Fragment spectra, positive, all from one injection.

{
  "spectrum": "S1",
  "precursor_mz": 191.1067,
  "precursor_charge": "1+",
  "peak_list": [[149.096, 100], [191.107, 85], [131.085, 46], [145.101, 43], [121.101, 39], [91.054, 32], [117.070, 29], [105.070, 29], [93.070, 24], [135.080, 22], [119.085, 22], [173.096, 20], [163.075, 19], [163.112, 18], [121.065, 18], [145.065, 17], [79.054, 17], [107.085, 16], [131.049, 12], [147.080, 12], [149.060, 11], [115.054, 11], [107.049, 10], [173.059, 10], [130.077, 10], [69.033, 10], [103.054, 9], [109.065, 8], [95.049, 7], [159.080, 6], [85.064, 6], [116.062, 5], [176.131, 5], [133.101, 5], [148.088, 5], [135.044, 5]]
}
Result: Composition C12H15O2+; not identified further. RT 4.0 min.
Peak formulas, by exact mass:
  69.033 C4H5O+
  79.054 C6H7+
  85.064 C5H9O+
  91.054 C7H7+
  93.070 C7H9+ loss of C5H6O2
  95.049 C6H7O+ loss of C6H8O
  103.054 C8H7+ loss of C4H8O2
  105.070 C8H9+ loss of C4H6O2
  107.049 C7H7O+ loss of C5H8O
  107.085 C8H11+ loss of C4H4O2
  109.065 C7H9O+ loss of C5H6O
  115.054 C9H7+ loss of C3H8O2
  117.070 C9H9+ loss of C3H6O2
  119.085 C9H11+ loss of C3H4O2
  121.065 C8H9O+ loss of C4H6O
  121.101 C9H13+ loss of C3H2O2
  130.077 C10H10+•
  131.049 C9H7O+ loss of C3H8O
  131.085 C10H11+ loss of C2H4O2
  133.101 C10H13+ loss of C2H2O2
  135.044 C8H7O2+ loss of C4H8
  135.080 C9H11O+ loss of C3H4O
  145.065 C10H9O+ loss of C2H6O
  145.101 C11H13+ loss of CH2O2
  147.080 C10H11O+ loss of C2H4O
  149.060 C9H9O2+ loss of C3H6
  149.096 C10H13O+ loss of C2H2O
  159.080 C11H11O+ loss of CH4O
  163.075 C10H11O2+ loss of C2H4
  163.112 C11H15O+ loss of CO
  173.096 C12H13O+ loss of H2O
  191.107 precursor

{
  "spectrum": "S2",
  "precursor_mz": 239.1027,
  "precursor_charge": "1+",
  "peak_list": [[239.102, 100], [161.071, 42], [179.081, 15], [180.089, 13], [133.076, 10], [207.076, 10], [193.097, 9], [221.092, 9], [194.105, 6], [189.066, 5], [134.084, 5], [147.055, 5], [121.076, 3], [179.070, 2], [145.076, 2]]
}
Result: Likely formula C11H14N2O4 ([M+H]+, ion C11H15N2O4+). RT 4.0 min.
Peak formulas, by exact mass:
  121.076 C7H9N2+
  133.076 C8H9N2+
  134.084 C8H10N2+•
  145.076 C9H9N2+ loss of C2H6O4
  147.055 C8H7N2O+ loss of C3H8O3
  161.071 C9H9N2O+ loss of C2H6O3
  179.070 C10H11O3+ loss of CH4N2O
  179.081 C9H11N2O2+ loss of C2H4O2
  180.089 C9H12N2O2+•
  189.066 C10H9N2O2+ loss of CH6O2
  193.097 C10H13N2O2+ loss of CH2O2
  194.105 C10H14N2O2+•
  207.076 C10H11N2O3+ loss of CH4O
  221.092 C11H13N2O3+ loss of H2O
  239.102 precursor
Candidates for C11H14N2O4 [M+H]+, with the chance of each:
  3-[5-(3-methoxy-3-oxopropyl)pyrazin-2-yl]propanoic acid, COC(=O)CCc1cnc(CCC(=O)O)cn1: 0.17
  not listed: 0.83

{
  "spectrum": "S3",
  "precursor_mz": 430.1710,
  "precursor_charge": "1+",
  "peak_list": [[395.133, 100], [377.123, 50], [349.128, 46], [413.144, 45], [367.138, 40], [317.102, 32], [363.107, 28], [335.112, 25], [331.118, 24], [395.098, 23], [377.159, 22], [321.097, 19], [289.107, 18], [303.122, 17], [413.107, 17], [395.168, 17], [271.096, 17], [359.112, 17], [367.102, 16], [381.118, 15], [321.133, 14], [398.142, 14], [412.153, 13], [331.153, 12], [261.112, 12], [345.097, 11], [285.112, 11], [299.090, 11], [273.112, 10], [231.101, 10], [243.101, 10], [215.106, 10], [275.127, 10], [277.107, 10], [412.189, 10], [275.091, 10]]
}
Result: Likely formula C19H24O10 ([M+NH4]+, ion C19H28NO10+). RT 3.9 min.
Peak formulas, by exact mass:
  215.106 C14H15O2+
  231.101 C14H15O3+
  261.112 C15H17O4+
  271.096 C16H15O4+
  273.112 C16H17O4+
  275.127 C16H19O4+
  277.107 C15H17O5+
  285.112 C17H17O4+
  289.107 C16H17O5+
  299.090 C17H15O5+
  303.122 C17H19O5+
  317.102 C17H17O6+
  321.097 C16H17O7+
  321.133 C17H21O6+
  331.118 C18H19O6+ loss of CH9NO4
  335.112 C17H19O7+ loss of C2H9NO3
  349.128 C18H21O7+ loss of CH7NO3
  359.112 C19H19O7+ loss of H9NO3
  363.107 C18H19O8+ loss of CH9NO2
  367.102 C17H19O9+ loss of C2H9NO
  367.138 C18H23O8+ loss of CH5NO2
  377.123 C19H21O8+ loss of 2 H2O + NH3
  381.118 C18H21O9+ loss of CH7NO
  395.133 C19H23O9+ loss of H2O + NH3
  413.144 C19H25O10+ loss of NH3

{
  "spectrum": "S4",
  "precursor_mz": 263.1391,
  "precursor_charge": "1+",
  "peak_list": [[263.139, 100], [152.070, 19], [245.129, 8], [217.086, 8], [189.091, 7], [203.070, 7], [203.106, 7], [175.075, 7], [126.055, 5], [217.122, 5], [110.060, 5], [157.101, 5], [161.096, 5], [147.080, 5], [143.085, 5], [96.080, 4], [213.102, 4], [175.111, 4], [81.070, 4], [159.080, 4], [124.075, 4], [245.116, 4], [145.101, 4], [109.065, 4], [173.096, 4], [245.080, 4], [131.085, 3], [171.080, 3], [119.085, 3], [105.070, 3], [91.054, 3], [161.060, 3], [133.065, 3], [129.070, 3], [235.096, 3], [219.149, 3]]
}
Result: Composition C14H19N2O3+; not identified further. RT 3.9 min.
Peak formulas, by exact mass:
  81.070 C6H9+
  91.054 C7H7+
  96.080 C6H10N+
  105.070 C8H9+
  109.065 C7H9O+
  110.060 C6H8NO+
  119.085 C9H11+
  124.075 C7H10NO+
  126.055 C6H8NO2+
  129.070 C10H9+
  131.085 C10H11+
  133.065 C9H9O+
  143.085 C11H11+
  145.101 C11H13+
  147.080 C10H11O+
  152.070 C8H10NO2+
  157.101 C12H13+
  159.080 C11H11O+
  161.060 C10H9O2+
  161.096 C11H13O+
  171.080 C12H11O+ loss of C2H8N2O2
  173.096 C12H13O+ loss of C2H6N2O2
  175.075 C11H11O2+ loss of C3H8N2O
  175.111 C12H15O+ loss of C2H4N2O2
  189.091 C12H13O2+ loss of C2H6N2O
  203.070 C12H11O3+ loss of C2H8N2
  203.106 C13H15O2+ loss of CH4N2O
  213.102 C13H13N2O+ loss of CH6O2
  217.086 C13H13O3+ loss of CH6N2
  219.149 C13H19N2O+ loss of CO2
  245.129 C14H17N2O2+ loss of H2O
  263.139 precursor

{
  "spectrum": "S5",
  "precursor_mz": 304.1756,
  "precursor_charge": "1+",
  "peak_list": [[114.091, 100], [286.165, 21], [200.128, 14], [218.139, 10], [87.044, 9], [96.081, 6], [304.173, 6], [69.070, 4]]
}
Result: Likely formula C14H25NO6 ([M+H]+, ion C14H26NO6+). Likely class: Fatty Acyls. RT 3.9 min.
Peak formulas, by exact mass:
  69.070 C5H9+
  87.044 C4H7O2+
  96.081 C6H10N+
  114.091 C6H12NO+
  200.128 C10H18NO3+
  218.139 C10H20NO4+ loss of C4H6O2
  286.165 C14H24NO5+ loss of H2O
  304.173 precursor

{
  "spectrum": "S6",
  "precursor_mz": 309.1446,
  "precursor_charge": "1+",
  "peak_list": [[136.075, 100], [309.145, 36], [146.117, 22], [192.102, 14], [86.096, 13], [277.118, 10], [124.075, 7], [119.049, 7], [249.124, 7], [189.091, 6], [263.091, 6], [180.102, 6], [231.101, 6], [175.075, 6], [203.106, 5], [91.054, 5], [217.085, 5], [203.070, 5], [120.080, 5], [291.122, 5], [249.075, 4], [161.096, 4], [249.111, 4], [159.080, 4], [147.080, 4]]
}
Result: Likely formula C15H20N2O5 ([M+H]+, ion C15H21N2O5+). RT 3.9 min.
Peak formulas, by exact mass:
  86.096 C5H12N+
  91.054 C7H7+
  119.049 C8H7O+
  120.080 C8H10N+
  124.075 C7H10NO+
  136.075 C8H10NO+
  146.117 C7H16NO2+
  147.080 C10H11O+
  159.080 C11H11O+
  161.096 C11H13O+
  175.075 C11H11O2+
  180.102 C10H14NO2+
  189.091 C12H13O2+
  192.102 C11H14NO2+
  203.070 C12H11O3+
  203.106 C13H15O2+
  217.085 C13H13O3+ loss of C2H8N2O2
  231.101 C14H15O3+ loss of CH6N2O2
  249.075 C13H13O5+ loss of C2H8N2
  249.111 C14H17O4+ loss of CH4N2O
  249.124 C13H17N2O3+ loss of C2H4O2
  263.091 C14H15O5+ loss of CH6N2
  277.118 C14H17N2O4+ loss of CH4O
  309.145 precursor

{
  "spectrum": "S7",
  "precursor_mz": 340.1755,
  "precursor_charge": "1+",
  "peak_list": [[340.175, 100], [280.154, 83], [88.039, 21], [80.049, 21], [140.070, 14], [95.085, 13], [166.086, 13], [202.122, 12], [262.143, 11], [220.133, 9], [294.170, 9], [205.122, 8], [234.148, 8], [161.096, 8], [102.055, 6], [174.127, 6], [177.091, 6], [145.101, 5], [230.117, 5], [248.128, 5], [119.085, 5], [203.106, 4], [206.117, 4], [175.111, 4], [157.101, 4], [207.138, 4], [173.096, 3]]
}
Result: Likely formula C17H25NO6 ([M+H]+, ion C17H26NO6+). Likely class: Carboxylic acids and derivatives. RT 4.0 min.
Peak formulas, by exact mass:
  80.049 C5H6N+
  88.039 C3H6NO2+
  95.085 C7H11+
  102.055 C4H8NO2+
  119.085 C9H11+
  140.070 C7H10NO2+
  145.101 C11H13+
  157.101 C12H13+
  161.096 C11H13O+
  166.086 C9H12NO2+
  173.096 C12H13O+
  174.127 C12H16N+
  175.111 C12H15O+
  177.091 C11H13O2+
  202.122 C13H16NO+
  203.106 C13H15O2+
  205.122 C13H17O2+
  206.117 C12H16NO2+
  207.138 C13H19O2+
  220.133 C13H18NO2+
  230.117 C14H16NO2+
  234.148 C14H20NO2+
  248.128 C14H18NO3+ loss of C3H8O3
  262.143 C15H20NO3+ loss of C2H6O3
  280.154 C15H22NO4+ loss of C2H4O2
  294.170 C16H24NO4+ loss of CH2O2
  340.175 precursor

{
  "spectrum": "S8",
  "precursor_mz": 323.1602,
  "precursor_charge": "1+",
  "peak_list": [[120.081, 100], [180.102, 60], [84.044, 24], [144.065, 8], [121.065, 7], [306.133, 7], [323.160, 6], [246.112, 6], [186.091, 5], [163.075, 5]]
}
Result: Level 3: related to the [M+H]+ ion of 3-amino-4-((1-methoxy-1-oxo-3-phenylpropan-2-yl)amino)-2-oxobutanoic acid pentanoyl chloride, CCCCC(=O)NC(CNC(Cc1ccccc1)C(=O)OC)C(=O)C(=O)O, with -C3H4O (-56.0262 Da). That gives C16H22N2O5 ([M+H]+). The link is tentative. RT 4.0 min.
Peak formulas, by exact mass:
  120.081 C8H10N+
  121.065 C8H9O+
  144.065 C6H10NO3+
  163.075 C10H11O2+
  180.102 C10H14NO2+
  323.160 precursor

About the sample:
Mass spectrometer: Orbitrap Fusion Lumos
Method: positive mode, MS2, Orbitrap Fusion Lumos
Material: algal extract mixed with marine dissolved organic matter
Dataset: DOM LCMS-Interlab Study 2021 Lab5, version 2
